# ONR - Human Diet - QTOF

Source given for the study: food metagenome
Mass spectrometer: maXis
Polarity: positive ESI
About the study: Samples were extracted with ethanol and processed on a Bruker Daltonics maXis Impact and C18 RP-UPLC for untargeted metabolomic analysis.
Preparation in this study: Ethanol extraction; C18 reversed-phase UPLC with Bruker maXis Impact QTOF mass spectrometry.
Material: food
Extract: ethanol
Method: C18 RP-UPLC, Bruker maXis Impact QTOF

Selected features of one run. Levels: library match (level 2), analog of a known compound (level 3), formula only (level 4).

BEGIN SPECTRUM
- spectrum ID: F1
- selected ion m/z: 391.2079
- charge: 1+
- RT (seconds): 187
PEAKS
86.095 / 4
116.070 / 19 <C5H10NO2+>
126.097 / 4
140.107 / 17 <C8H14NO+>
150.092 / 9 <C9H12NO+>
156.069 / 6
164.107 / 23 <C10H14NO+>
168.104 / 8
170.083 / 7
170.118 / 7 <C9H16NO2+>
194.117 / 6 <C11H16NO2+>
212.130 / 40
213.133 / 9
214.144 / 4
229.154 / 7
230.139 / 100 <C11H20NO4+>
231.142 / 17
242.103 / 15 <C11H16NO5+>
248.148 / 5
281.119 / 5
307.165 / 40
308.167 / 8
337.175 / 5
355.187 / 60 <C17H27N2O6+>
356.186 / 11
357.190 / 4
373.198 / 5 <C17H29N2O7+>
389.169 / 5
END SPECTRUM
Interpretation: Likely formula C17H30N2O8 ([M+H]+, ion C17H31N2O8+). Estimated probability 0.92.
Ranked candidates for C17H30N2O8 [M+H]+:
  17% CC(C)CC(NCC(=O)C(O)C(O)C(O)CO)C(=O)N1CCCC1C(=O)O (in silico)
  3% CCC(C)C(NCC(=O)C(O)C(O)C(O)CO)C(=O)N1CCCC1C(=O)O (in silico)
  80% not listed

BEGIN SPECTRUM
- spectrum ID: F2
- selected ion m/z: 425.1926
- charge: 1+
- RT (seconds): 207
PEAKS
91.054 / 11 <C7H7+>
105.070 / 6 <C8H9+>
114.054 / 7 <C5H8NO2+>
116.070 / 10 <C5H10NO2+>
120.081 / 25 <C8H10N+>
132.081 / 9 <C9H10N+>
143.087 / 6
144.079 / 7
162.090 / 14
171.081 / 8 <C12H11O+>
198.090 / 24 <C10H14O4+•>
202.088 / 14
204.102 / 6 <C12H14NO2+>
210.091 / 8 <C14H12NO+>
228.101 / 7
230.116 / 6
242.102 / 7
244.097 / 12 <C14H14NO3+>
246.114 / 29 <C14H16NO3+>
263.143 / 10 <C19H19O+>
264.123 / 93 <C14H18NO4+>
265.128 / 31
282.135 / 6
341.150 / 100 <C19H21N2O4+>
342.151 / 14
389.170 / 89 <C20H25N2O6+>
390.175 / 21
407.183 / 11 <C20H27N2O7+>
END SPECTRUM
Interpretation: Likely formula C20H28N2O8 ([M+H]+, ion C20H29N2O8+). Estimated probability 0.99.
Ranked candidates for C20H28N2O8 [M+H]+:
  19% O=C(CNC(Cc1ccccc1)C(=O)N1CCCC1C(=O)O)C(O)C(O)C(O)CO (in silico)
  4% O=C(O)C1CCCN1C(=O)C(Cc1ccccc1)NCC1(O)OC(CO)C(O)C1O (in silico)
  77% not listed

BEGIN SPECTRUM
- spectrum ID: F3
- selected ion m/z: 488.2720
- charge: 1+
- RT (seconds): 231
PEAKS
84.045 / 29 <C4H6NO+>
86.097 / 43 <C5H12N+>
102.055 / 29 <C4H8NO2+>
132.102 / 9 <C6H14NO2+>
139.050 / 8 <C6H7N2O2+>
155.118 / 8 <C8H15N2O+>
157.061 / 22 <C6H9N2O3+>
166.050 / 13 <C8H8NO3+>
181.061 / 38 <C8H9N2O3+>
183.113 / 23 <C9H15N2O2+>
198.088 / 10 <C8H12N3O3+>
199.072 / 56 <C8H11N2O4+>
200.140 / 26 <C9H18N3O2+>
209.056 / 27 <C9H9N2O4+>
216.098 / 34 <C8H14N3O4+>
226.083 / 96 <C9H12N3O4+>
227.068 / 18 <C12H9N3O2+•>
228.135 / 7 <C10H18N3O3+>
244.093 / 100 <C9H14N3O5+>
245.096 / 12
245.186 / 24 <C12H25N2O3+>
294.146 / 58 <C14H20N3O4+>
295.148 / 11
311.172 / 10
312.158 / 7
339.167 / 8 <C15H23N4O5+>
357.177 / 8 <C15H25N4O6+>
407.229 / 7 <C20H31N4O5+>
END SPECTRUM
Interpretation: Likely formula C21H37N5O8 ([M+H]+, ion C21H38N5O8+). Likely class: Polypeptides. Estimated probability 1.00.
Ranked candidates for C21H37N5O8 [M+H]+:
  6% CC(C)CC(NC(=O)C(CC(C)C)NC(=O)C(CC(N)=O)NC(=O)C(N)CCC(=O)O)C(=O)O (in silico)
  5% CCC(C)C(NC(=O)C(CC(N)=O)NC(=O)C(N)CCC(=O)O)C(=O)NC(CC(C)C)C(=O)O (in silico)
  3% CCC(C)C(NC(=O)C(CC(C)C)NC(=O)C(CC(N)=O)NC(=O)C(N)CCC(=O)O)C(=O)O (in silico)
  86% not listed

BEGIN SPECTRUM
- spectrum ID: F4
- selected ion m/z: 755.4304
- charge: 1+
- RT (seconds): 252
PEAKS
70.066 / 6 <C4H8N+>
115.087 / 10 <C5H11N2O+>
198.124 / 15 <C9H16N3O2+>
226.119 / 87 <C10H16N3O3+>
227.122 / 11
258.110 / 8
327.167 / 7
338.136 / 5
355.162 / 99
356.165 / 18
357.175 / 8
372.189 / 4
426.236 / 13
437.204 / 4 <C20H29N4O7+>
454.230 / 56
455.233 / 14
497.273 / 7
525.267 / 21 <C23H37N6O8+>
526.270 / 6
567.314 / 5 <C26H43N6O8+>
568.300 / 9
585.325 / 100 <C26H45N6O9+>
586.327 / 33
587.330 / 7
596.340 / 10 <C27H46N7O8+>
624.335 / 31 <C28H46N7O9+>
625.337 / 11
755.429 / 14 <C34H59N8O11+ (precursor)>
END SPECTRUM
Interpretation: Likely formula C34H58N8O11 ([M+H]+, ion C34H59N8O11+). Estimated probability 0.91.

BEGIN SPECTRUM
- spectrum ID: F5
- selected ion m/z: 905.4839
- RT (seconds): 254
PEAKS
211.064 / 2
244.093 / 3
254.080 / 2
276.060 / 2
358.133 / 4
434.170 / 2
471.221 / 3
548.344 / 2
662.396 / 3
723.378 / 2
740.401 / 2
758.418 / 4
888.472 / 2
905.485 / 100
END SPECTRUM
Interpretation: Unknown.

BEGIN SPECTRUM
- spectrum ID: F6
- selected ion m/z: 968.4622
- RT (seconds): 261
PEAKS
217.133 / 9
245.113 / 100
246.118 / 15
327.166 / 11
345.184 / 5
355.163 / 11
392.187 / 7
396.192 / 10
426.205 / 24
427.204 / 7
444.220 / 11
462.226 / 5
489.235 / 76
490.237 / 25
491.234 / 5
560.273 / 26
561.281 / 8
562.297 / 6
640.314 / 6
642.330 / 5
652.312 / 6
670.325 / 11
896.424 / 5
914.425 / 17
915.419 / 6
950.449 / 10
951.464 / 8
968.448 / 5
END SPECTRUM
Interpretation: Unassigned.

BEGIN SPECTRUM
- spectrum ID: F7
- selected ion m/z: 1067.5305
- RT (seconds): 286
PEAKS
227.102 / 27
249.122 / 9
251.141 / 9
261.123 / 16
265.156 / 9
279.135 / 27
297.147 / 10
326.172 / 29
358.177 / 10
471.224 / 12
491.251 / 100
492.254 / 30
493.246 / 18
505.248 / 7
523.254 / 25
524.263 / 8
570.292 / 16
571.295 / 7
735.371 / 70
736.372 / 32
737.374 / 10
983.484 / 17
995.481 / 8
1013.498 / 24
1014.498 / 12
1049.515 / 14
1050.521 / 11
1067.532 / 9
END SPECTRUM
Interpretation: Unknown.

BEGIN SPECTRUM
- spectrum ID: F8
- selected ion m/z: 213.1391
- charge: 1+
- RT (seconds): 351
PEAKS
121.076 / 21 <C7H9N2+>
122.084 / 100 <C7H10N2+•>
123.087 / 6
135.092 / 4 <C8H11N2+>
213.139 / 27 <C14H17N2+ (precursor)>
END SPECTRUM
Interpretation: Likely formula C14H16N2 ([M+H]+, ion C14H17N2+). Estimated probability 1.00.
Ranked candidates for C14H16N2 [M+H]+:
  9% 3,5-dimethyl-2-(2-phenylethyl)pyrazine, Cc1cnc(CCc2ccccc2)c(C)n1
  3% 2,5-dimethyl-3-(2-phenylethyl)pyrazine, Cc1cnc(C)c(CCc2ccccc2)n1 (in silico)
  88% not listed

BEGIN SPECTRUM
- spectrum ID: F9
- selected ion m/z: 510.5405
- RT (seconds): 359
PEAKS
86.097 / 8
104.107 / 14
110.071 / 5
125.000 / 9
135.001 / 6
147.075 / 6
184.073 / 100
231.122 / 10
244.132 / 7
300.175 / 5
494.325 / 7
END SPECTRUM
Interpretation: Unknown.

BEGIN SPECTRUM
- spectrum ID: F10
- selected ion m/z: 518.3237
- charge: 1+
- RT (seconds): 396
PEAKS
86.097 / 4 <C5H12N+>
104.108 / 22 <C5H14NO+>
125.000 / 6 <C2H6O4P+>
184.074 / 100 <C5H15NO4P+>
185.076 / 5
500.312 / 5
518.323 / 19 <C26H49NO7P+ (precursor)>
END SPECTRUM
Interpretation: Fragments are those of a lysophosphatidylcholine. Mass fits LPC 18:3, C26H48NO7P, as [M+H]+.

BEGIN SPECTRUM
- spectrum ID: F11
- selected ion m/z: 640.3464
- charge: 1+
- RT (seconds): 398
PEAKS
163.151 / 4
188.092 / 6 <C8H14NO4+>
220.038 / 11 <C7H11NO5P+>
268.060 / 5 <C8H15NO7P+>
337.275 / 100 <C21H37O3+>
338.279 / 22
339.284 / 3
556.305 / 4 <C28H47NO8P+>
END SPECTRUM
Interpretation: Likely formula C29H54NO12P ([M+H]+, ion C29H55NO12P+). Estimated probability 0.99.
Ranked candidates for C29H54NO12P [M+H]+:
  19% CCCCCC=CCC=CCCCCCCCC(=O)OC(CO)COP(=O)(O)OCCNCC1(O)OCC(O)C(O)C1O
  18% CCCCCC=CCC=CCCCCCCCC(=O)OCC(O)COP(=O)(O)OCCNCC1(O)OCC(O)C(O)C1O
  63% not listed

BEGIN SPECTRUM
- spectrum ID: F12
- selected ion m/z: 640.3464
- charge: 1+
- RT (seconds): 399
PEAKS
81.071 / 5 <C6H9+>
123.119 / 4
133.101 / 3
152.070 / 3
188.096 / 4
220.038 / 11 <C7H11NO5P+>
268.058 / 3
283.018 / 6
304.075 / 5
337.274 / 100 <C21H37O3+>
338.277 / 27
339.282 / 8
END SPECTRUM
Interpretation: Ion formula C29H55NO12P+; adduct and structure open. Estimated probability 1.00.

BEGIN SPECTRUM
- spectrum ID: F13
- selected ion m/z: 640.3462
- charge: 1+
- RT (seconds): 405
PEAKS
95.085 / 4
122.059 / 6
140.070 / 12
152.067 / 6
170.082 / 6 <C8H12NO3+>
188.091 / 38 <C8H14NO4+>
206.101 / 5
220.037 / 8 <C7H11NO5P+>
283.022 / 4 <C8H12O9P+>
294.074 / 10 <C10H17NO7P+>
337.274 / 100 <C21H37O3+>
338.277 / 18
339.288 / 4
461.205 / 3
538.289 / 11
539.292 / 5
556.302 / 38
557.305 / 16
586.314 / 5 <C29H49NO9P+>
622.346 / 3
END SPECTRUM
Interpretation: Likely formula C29H54NO12P ([M+H]+, ion C29H55NO12P+). Estimated probability 0.97.
Ranked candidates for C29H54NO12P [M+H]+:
  44% CCCCCC=CCC=CCCCCCCCC(=O)OCC(O)COP(=O)(O)OCCNCC1(O)OCC(O)C(O)C1O
  27% CCCCCC=CCC=CCCCCCCCC(=O)OC(CO)COP(=O)(O)OCCNCC1(O)OCC(O)C(O)C1O
  6% Hexosyl LPE 18:2, CCCCCC=CCC=CCCCCCCCC(=O)OC(CO)COP(=O)(O)OCCNC1OC(CO)C(O)C(O)C1O
  23% not listed

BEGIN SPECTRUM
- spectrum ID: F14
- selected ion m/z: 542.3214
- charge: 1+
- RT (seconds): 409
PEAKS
86.097 / 9 <C5H12N+>
95.085 / 8
104.106 / 4
109.102 / 3
123.116 / 3
146.982 / 100 <C2H5NaO4P+>
147.986 / 4
184.074 / 48
185.078 / 4
240.100 / 3
337.274 / 66 <C21H37O3+>
338.277 / 17
339.275 / 3
359.255 / 10 <C21H36NaO3+>
483.248 / 70 <C23H41NaO7P+>
484.253 / 19
485.251 / 4
542.320 / 23 <C26H50NNaO7P+ (precursor)>
END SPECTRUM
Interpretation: Likely formula C26H50NO7P ([M+Na]+, ion C26H50NNaO7P+). Estimated probability 0.95.

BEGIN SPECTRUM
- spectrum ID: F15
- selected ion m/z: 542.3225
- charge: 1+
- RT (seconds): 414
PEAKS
86.097 / 4
104.107 / 33 <C5H14NO+>
146.982 / 18 <C2H5NaO4P+>
184.074 / 4
337.274 / 12 <C21H37O3+>
483.248 / 100 <C23H41NaO7P+>
484.252 / 25
485.254 / 4
542.321 / 17 <C26H50NNaO7P+ (precursor)>
END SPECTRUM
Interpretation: Likely formula C26H50NO7P ([M+Na]+, ion C26H50NNaO7P+). Estimated probability 0.99.

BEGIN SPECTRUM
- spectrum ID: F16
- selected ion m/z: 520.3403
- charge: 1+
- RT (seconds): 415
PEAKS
86.097 / 6 <C5H12N+>
104.107 / 25 <C5H14NO+>
125.000 / 7 <C2H6O4P+>
184.074 / 100 <C5H15NO4P+>
185.077 / 6
502.329 / 4 <C26H49NO6P+>
520.340 / 13 <C26H51NO7P+ (precursor)>
END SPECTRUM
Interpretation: lysophosphatidylcholine; LPC 18:2; C26H50NO7P; [M+H]+. Double-bond position and branching are not determined.

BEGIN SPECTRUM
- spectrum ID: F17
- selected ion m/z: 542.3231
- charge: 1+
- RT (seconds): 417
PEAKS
86.097 / 11 <C5H12N+>
104.107 / 52 <C5H14NO+>
125.001 / 7
146.981 / 20
163.150 / 4
166.064 / 6
184.074 / 100
185.077 / 6
337.275 / 10 <C21H37O3+>
483.248 / 67 <C23H41NaO7P+>
484.248 / 27
485.255 / 5
526.332 / 5
542.318 / 16 <C26H50NNaO7P+ (precursor)>
END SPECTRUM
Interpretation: Ion formula C26H50NNaO7P+; adduct and structure open. Likely class: Glycerophospholipids. Estimated probability 0.97.

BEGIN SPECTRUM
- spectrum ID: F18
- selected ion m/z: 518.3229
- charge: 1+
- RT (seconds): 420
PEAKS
86.096 / 9 <C5H12N+>
104.108 / 27 <C5H14NO+>
135.001 / 4
146.981 / 26 <C2H5NaO4P+>
184.073 / 100
185.076 / 3
258.109 / 3
313.273 / 30
314.279 / 8
315.276 / 3
337.275 / 5 <C21H37O3+>
459.247 / 17
460.251 / 5
462.226 / 4
502.331 / 8
518.316 / 6
END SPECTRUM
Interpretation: Ion formula C24H50NNaO7P+; adduct and structure open. Estimated probability 1.00.

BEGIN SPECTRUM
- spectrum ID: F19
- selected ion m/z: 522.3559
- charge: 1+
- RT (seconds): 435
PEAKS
86.097 / 4
104.107 / 22 <C5H14NO+>
125.000 / 5 <C2H6O4P+>
184.074 / 100 <C5H15NO4P+>
185.076 / 5
504.344 / 5
522.356 / 18 <C26H53NO7P+ (precursor)>
END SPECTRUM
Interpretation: [M+H]+ of LPC 18:1, C26H52NO7P (rule-based lipid annotation). Double-bond position and branching are not determined.

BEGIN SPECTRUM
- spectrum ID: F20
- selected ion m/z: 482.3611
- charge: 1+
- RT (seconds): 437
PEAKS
86.097 / 15 <C5H12N+>
98.986 / 3
104.107 / 99 <C5H14NO+>
105.110 / 5
125.000 / 43 <C2H6O4P+>
166.063 / 13 <C5H13NO3P+>
181.026 / 23
184.073 / 100 <C5H15NO4P+>
185.079 / 5
240.100 / 18
313.273 / 31
314.277 / 6
480.345 / 46
482.359 / 26 <C24H53NO6P+ (precursor)>
END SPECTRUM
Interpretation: [M+H]+ of C24H52NO6P. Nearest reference: LPC O-16:0; the fit is partial.
